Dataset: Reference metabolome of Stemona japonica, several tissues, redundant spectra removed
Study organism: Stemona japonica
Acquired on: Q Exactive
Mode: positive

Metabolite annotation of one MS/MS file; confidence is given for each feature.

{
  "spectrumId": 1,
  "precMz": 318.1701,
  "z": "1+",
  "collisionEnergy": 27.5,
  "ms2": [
  {"mz": 84.081, "intensity": 7, "label": "C5H10N+"},
  {"mz": 108.081, "intensity": 3, "label": "C7H10N+"},
  {"mz": 136.112, "intensity": 70, "label": "C9H14N+"},
  {"mz": 164.144, "intensity": 24, "label": "C11H18N+"},
  {"mz": 220.133, "intensity": 11, "label": "C13H18NO2+ (C5H6O2 lost)"},
  {"mz": 318.170, "intensity": 100, "label": "C18H24NO4+ precursor"}
]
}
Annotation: Ion formula C18H24NO4+; adduct and structure open.

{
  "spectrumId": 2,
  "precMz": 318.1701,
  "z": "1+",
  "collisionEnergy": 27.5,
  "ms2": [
  {"mz": 84.081, "intensity": 15, "label": "C5H10N+"},
  {"mz": 108.081, "intensity": 3, "label": "C7H10N+"},
  {"mz": 123.104, "intensity": 3},
  {"mz": 134.097, "intensity": 2, "label": "C9H12N+"},
  {"mz": 136.112, "intensity": 59, "label": "C9H14N+"},
  {"mz": 164.144, "intensity": 25, "label": "C11H18N+"},
  {"mz": 220.133, "intensity": 22, "label": "C13H18NO2+ (C5H6O2 lost)"},
  {"mz": 318.170, "intensity": 100, "label": "C18H24NO4+ precursor"}
]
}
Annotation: Ion formula C18H24NO4+; adduct and structure open.

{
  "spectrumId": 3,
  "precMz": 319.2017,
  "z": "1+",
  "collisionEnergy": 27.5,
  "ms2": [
  {"mz": 109.102, "intensity": 4, "label": "C8H13+"},
  {"mz": 122.097, "intensity": 7, "label": "C8H12N+"},
  {"mz": 124.112, "intensity": 10, "label": "C8H14N+"},
  {"mz": 134.097, "intensity": 5, "label": "C9H12N+"},
  {"mz": 150.091, "intensity": 39, "label": "C9H12NO+"},
  {"mz": 152.107, "intensity": 41, "label": "C9H14NO+"},
  {"mz": 168.102, "intensity": 13, "label": "C9H14NO2+"},
  {"mz": 182.118, "intensity": 7, "label": "C10H16NO2+"},
  {"mz": 302.175, "intensity": 8, "label": "C18H24NO3+ (NH3 lost)"},
  {"mz": 319.202, "intensity": 100, "label": "C18H27N2O3+ precursor"}
]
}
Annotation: Ion C18H27N2O3+, likely [M+H]+ of C18H26N2O3; structure open.
